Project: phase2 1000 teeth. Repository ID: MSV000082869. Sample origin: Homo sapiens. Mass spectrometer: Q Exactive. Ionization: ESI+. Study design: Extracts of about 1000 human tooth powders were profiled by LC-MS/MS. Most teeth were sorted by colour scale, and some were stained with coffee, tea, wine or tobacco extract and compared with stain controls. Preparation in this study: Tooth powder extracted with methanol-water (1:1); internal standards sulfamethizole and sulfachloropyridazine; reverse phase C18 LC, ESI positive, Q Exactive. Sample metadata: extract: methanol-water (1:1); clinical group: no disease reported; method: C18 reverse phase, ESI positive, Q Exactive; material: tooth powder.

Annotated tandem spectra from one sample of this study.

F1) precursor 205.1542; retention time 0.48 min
m/z 143.1176 999 = C7H15N2O+ (C2H6O2 lost), 205.1543 685 = precursor, 100.1119 309 = C6H14N+, 117.1384 185 = C6H17N2+ (C3H4O3 lost), 126.0910 141 = C7H12NO+ (C2H9NO2 lost), 96.9950 78, 83.0855 67 = C6H11+, 136.0754 61, 85.0284 53 = C4H5O2+, 98.0963 41 = C6H12N+, 187.1435 41 = C9H19N2O2+ (H2O lost).
Annotation: The ion is C9H21N2O3+. Likely class: Carboxylic acids and derivatives.

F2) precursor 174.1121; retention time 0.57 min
m/z 113.0594 999 = C6H9O2+ (C2H7NO lost), 115.0751 252 = C6H11O2+ (C2H5NO lost).
Annotation: The ion is C8H16NO3+.

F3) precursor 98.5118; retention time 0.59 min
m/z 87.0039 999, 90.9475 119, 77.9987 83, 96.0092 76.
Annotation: Unassigned.

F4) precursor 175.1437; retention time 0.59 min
m/z 143.1176 999 = C7H15N2O+ (CH4O lost), 175.1435 723 = precursor, 88.0392 659 = C3H6NO2+ (C5H13N lost), 114.0628 440, 87.0439 245 = C4H7O2+ (C4H12N2 lost), 113.0594 184, 151.9372 154, 83.0854 96 = C6H11+ (C2H8N2O2 lost), 126.0910 92 = C7H12NO+ (CH7NO lost), 158.1173 83 = C8H16NO2+ (NH3 lost), 116.0785 56, 99.0438 51, 130.0317 46.
Annotation: Likely formula C8H18N2O2 ([M+H]+, ion C8H19N2O2+). Likely class: Carboxylic acids and derivatives.
Possible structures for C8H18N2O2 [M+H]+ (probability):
- methyl N-(6-aminohexyl)carbamate, COC(=O)NCCCCCCN, p=36%
- none of these, p=64%

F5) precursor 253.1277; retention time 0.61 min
m/z 151.0962 999 = C6H15O4+, 147.0648 804 = C6H11O4+, 89.0596 767 = C4H9O2+, 133.0856 405 = C6H13O3+, 101.0595 58 = C5H9O2+, 253.1250 54 = precursor, 137.0455 45, 107.0701 40 = C4H11O3+.
Annotation: Likely formula C10H20O7 ([M+H]+, ion C10H21O7+).

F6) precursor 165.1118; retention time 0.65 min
m/z 101.0595 999 = C5H9O2+ (C2H8O2 lost), 103.0752 453 = C5H11O2+ (C2H6O2 lost), 133.0314 432, 89.0596 177 = C4H9O2+ (C3H8O2 lost).
Annotation: Likely formula C7H16O4 ([M+H]+, ion C7H17O4+).
Possible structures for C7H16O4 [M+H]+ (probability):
- 1,2,2,3-tetramethoxypropane, COCC(COC)(OC)OC, p=10%
- 2,3,4-trimethoxybutan-1-ol, COCC(OC)C(CO)OC, p=6%
- none of these, p=84%

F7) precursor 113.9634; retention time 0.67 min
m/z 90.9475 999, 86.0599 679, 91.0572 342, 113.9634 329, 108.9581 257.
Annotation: Unknown.

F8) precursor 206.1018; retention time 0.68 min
m/z 143.0700 999 = C7H11O3+ (CH5NO2 lost), 171.0648 559 = C8H11O4+ (H2O + NH3 lost), 189.0753 480 = C8H13O5+ (NH3 lost), 97.0646 215 = C6H9O+, 125.0594 179 = C7H9O2+ (CH7NO3 lost).
Annotation: Likely formula C8H12O5 ([M+NH4]+, ion C8H16NO5+).

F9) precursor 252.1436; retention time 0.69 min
m/z 101.0595 999 = C5H9O2+, 107.0700 331 = C4H11O3+, 83.0491 300 = C5H7O+, 111.0438 117 = C6H7O2+, 89.0596 115 = C4H9O2+, 189.1118 98 = C9H17O4+ (CH5NO2 lost), 235.1176 87 = C10H19O6+ (NH3 lost), 155.0700 76 = C8H11O3+ (C2H11NO3 lost), 87.0440 75 = C4H7O2+, 136.0754 65, 217.1067 65 = C10H17O5+ (H2O + NH3 lost), 199.0962 55 = C10H15O4+ (2 H2O + NH3 lost), 103.0386 50 = C4H7O3+.
Annotation: The ion is C10H22NO6+.

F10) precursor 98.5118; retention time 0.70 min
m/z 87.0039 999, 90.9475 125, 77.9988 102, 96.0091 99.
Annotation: Unknown.

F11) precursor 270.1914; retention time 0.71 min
m/z 270.1917 999 = precursor, 211.1436 812 = C11H19N2O2+ (CH5N3 lost), 151.0961 352, 147.0648 223, 183.1488 215 = C10H19N2O+ (C2H5N3O lost), 89.0596 170, 253.1652 138 = C12H21N4O2+ (NH3 lost), 133.0856 129, 253.1274 99, 98.0598 52 = C5H8NO+.
Annotation: Likely formula C12H23N5O2 ([M+H]+, ion C12H24N5O2+). Likely class: Carboxylic acids and derivatives.
Possible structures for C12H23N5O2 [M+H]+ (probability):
- cyclo(L-Leu-Arg), CC(C)CC1NC(=O)C(CCCNC(=N)N)NC1=O, p=45%
- CCC(C)C1NC(=O)C(CCCNC(=N)N)NC1=O (in silico), p=7%
- none of these, p=48%

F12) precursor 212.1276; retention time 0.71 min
m/z 164.1067 999 = C10H14NO+ (CH4O2 lost), 195.1250 369 = C11H17NO2+•, 212.1272 132 = precursor.
Annotation: Likely formula C11H17NO3 ([M+H]+, ion C11H18NO3+).
Possible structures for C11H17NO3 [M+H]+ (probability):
- N,N-bis(2-hydroxyethyl)-4-methylbenzeneamine oxide, Cc1ccc([N+]([O-])(CCO)CCO)cc1, p=23%
- 5-[bis(2-hydroxyethyl)amino]-2-methylphenol, Cc1ccc(N(CCO)CCO)cc1O, p=5%
- 2-[N-(2-hydroxyethyl)-3-methoxyanilino]ethanol, COc1cccc(N(CCO)CCO)c1, p=3%
- none of these, p=69%

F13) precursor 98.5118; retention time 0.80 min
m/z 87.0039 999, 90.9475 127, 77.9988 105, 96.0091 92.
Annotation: Unknown.

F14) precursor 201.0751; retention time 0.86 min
m/z 111.0438 999 = C6H7O2+ (C3H6O3 lost), 113.0594 236 = C6H9O2+ (C3H4O3 lost), 201.0751 222 = precursor, 157.0493 192 = C7H9O4+ (C2H4O lost), 129.0542 69 = C6H9O3+ (C3H4O2 lost).
Annotation: The ion is C9H13O5+.

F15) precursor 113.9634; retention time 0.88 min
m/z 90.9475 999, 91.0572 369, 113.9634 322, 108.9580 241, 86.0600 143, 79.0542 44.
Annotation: No confident match or formula.

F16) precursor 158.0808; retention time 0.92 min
m/z 98.0598 999 = C5H8NO+ (C2H4O2 lost), 158.0810 569 = precursor, 84.0443 499 = C4H6NO+ (C3H6O2 lost), 116.0703 343 = C5H10NO2+ (C2H2O lost), 126.0546 340 = C6H8NO2+ (CH4O lost), 125.0023 142, 112.0755 70 = C6H10NO+ (CH2O2 lost), 102.0547 69 = C4H8NO2+ (C3H4O lost), 106.9916 67, 97.0075 57.
Annotation: Level 3: related to the [M+H]+ ion of N-acetyl-dl-glutamic acid, CC(=O)NC(CCC(=O)O)C(=O)O, with -O2 (-31.9898 Da). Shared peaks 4, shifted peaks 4. Formula C7H11NO3, [M+H]+. The scaffold is a hypothesis.

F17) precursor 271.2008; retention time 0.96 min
m/z 271.2008 999 = precursor, 253.1904 398 = C14H25N2O2+ (H2O lost), 155.1064 322 = C9H15O2+, 109.1010 279 = C8H13+, 89.1072 203 = C4H13N2+, 137.0958 116 = C9H13O+, 236.1639 95 = C14H22NO2+ (H2O + NH3 lost), 254.1744 92 = C14H24NO3+ (NH3 lost), 183.1012 42 = C10H15O3+ (C4H12N2 lost), 212.1467 37, 182.1175 21 = C10H16NO2+ (C4H11NO lost), 208.1694 20 = C13H22NO+ (CH5NO2 lost), 154.1227 18 = C9H16NO+.
Annotation: Likely formula C14H26N2O3 ([M+H]+, ion C14H27N2O3+).

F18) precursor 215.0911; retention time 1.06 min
m/z 169.0856 999 = C9H13O3+ (CH2O2 lost), 141.0907 828 = C8H13O2+ (C2H2O3 lost), 109.0646 445 = C7H9O+, 123.0802 353 = C8H11O+ (C2H4O4 lost), 215.0894 333 = precursor, 111.0438 316 = C6H7O2+, 125.0595 156 = C7H9O2+ (C3H6O3 lost), 81.0698 84 = C6H9+, 99.0802 81 = C6H11O+, 197.0801 64 = C10H13O4+ (H2O lost), 176.9378 55, 171.0644 55 = C8H11O4+ (C2H4O lost), 84.9596 47, 179.0696 42 = C10H11O3+ (2 H2O lost), 87.0439 40 = C4H7O2+.
Annotation: Likely formula C10H14O5 ([M+H]+, ion C10H15O5+).

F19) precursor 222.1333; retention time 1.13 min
m/z 99.0439 999 = C5H7O2+, 143.0700 338 = C7H11O3+ (C2H9NO2 lost), 91.0541 116 = C7H7+, 107.0701 68 = C4H11O3+, 187.0962 62 = C9H15O4+ (H2O + NH3 lost), 159.1013 48 = C8H15O3+ (CH5NO2 lost).
Annotation: The ion is C9H20NO5+.

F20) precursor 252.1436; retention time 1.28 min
m/z 129.0543 999 = C6H9O3+, 151.0962 307 = C6H15O4+, 89.0596 162 = C4H9O2+, 133.0856 106 = C6H13O3+, 87.0440 84 = C4H7O2+, 217.1066 82 = C10H17O5+ (H2O + NH3 lost), 206.1170 72, 235.1172 45 = C10H19O6+ (NH3 lost), 132.0804 44, 85.0283 40 = C4H5O2+.
Annotation: The ion is C10H22NO6+.

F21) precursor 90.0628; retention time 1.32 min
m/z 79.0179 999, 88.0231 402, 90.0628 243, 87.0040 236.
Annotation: Unknown.

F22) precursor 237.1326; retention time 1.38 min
m/z 131.0700 999 = C6H11O3+, 89.0596 261 = C4H9O2+, 113.0595 230 = C6H9O2+, 151.0962 219 = C6H15O4+ (C4H6O2 lost), 133.0856 77 = C6H13O3+.
Annotation: Likely formula C10H20O6 ([M+H]+, ion C10H21O6+).
Possible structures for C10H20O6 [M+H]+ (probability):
- CC(O)CC(=O)OCCOCCOCCO (in silico), p=8%
- O=C(CCCO)OCCOCCOCCO (in silico), p=7%
- none of these, p=85%

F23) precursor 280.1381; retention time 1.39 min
m/z 129.0543 999 = C6H9O3+, 151.0962 894 = C6H15O4+, 217.1067 862 = C10H17O5+ (CH5NO2 lost), 89.0596 226 = C4H9O2+, 235.1172 212 = C10H19O6+ (CH3NO lost), 87.0440 163 = C4H7O2+, 263.1118 143 = C11H19O7+ (NH3 lost), 133.0856 133 = C6H13O3+, 136.0754 41.
Annotation: Tentative composition C11H22NO7+.

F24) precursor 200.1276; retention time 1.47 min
m/z 154.1223 999 = C9H16NO+ (CH2O2 lost), 182.1171 729 = C10H16NO2+ (H2O lost), 109.1009 166 = C8H13+ (C2H5NO3 lost), 200.1273 72 = precursor.
Annotation: Likely formula C10H17NO3 ([M+H]+, ion C10H18NO3+).

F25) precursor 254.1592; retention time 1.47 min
m/z 131.0700 999 = C6H11O3+, 151.0962 606 = C6H15O4+, 89.0596 279 = C4H9O2+, 133.0856 173 = C6H13O3+, 113.0594 152 = C6H9O2+, 237.1328 106 = C10H21O6+ (NH3 lost).
Annotation: The ion is C10H24NO6+.

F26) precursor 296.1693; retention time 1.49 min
m/z 151.0962 999 = C6H15O4+, 155.0699 434 = C8H11O3+, 89.0596 425 = C4H9O2+, 243.1221 327 = C12H19O5+ (2 H2O + NH3 lost), 173.0805 210, 193.1093 202 = C11H15NO2+•, 133.0856 195 = C6H13O3+, 111.0438 175 = C6H7O2+, 101.0595 121 = C5H9O2+, 261.1326 86 = C12H21O6+ (H2O + NH3 lost), 115.0387 66 = C5H7O3+.
Annotation: The ion is C12H26NO7+.

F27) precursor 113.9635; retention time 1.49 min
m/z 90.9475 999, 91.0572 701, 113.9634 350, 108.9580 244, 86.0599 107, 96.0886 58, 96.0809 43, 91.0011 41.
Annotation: No annotation.

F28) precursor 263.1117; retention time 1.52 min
m/z 129.0543 999 = C6H9O3+, 151.0962 804 = C6H15O4+, 89.0596 385 = C4H9O2+, 87.0439 283 = C4H7O2+, 217.1065 229 = C10H17O5+ (CH2O2 lost), 133.0856 143 = C6H13O3+, 235.1173 50 = C10H19O6+ (CO lost), 245.0900 43, 203.0809 40.
Annotation: The ion is C11H19O7+.
Possible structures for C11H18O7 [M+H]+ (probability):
- O=C1CCC(O)C(=O)OCCOCCOCCO1 (in silico), p=8%
- CC(=COCCOCCOCCO)C(=O)OC=O, p=4%
- 1,4,7,10,13-pentaoxacyclohexadecane-14,16-dione, O=C1CC(=O)OCCOCCOCCOCCO1, p=3%
- none of these, p=85%

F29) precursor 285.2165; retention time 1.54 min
m/z 86.0963 999 = C5H12N+, 285.2163 870 = precursor, 267.2059 435 = C15H27N2O2+ (H2O lost), 103.1227 369 = C5H15N2+, 155.1062 290 = C9H15O2+, 109.1009 278 = C8H13+, 137.0958 103 = C9H13O+, 239.2111 59 = C14H27N2O+ (CH2O2 lost), 250.1794 51 = C15H24NO2+ (H2O + NH3 lost).
Annotation: Likely formula C15H28N2O3 ([M+H]+, ion C15H29N2O3+). Likely class: Carboxylic acids and derivatives.
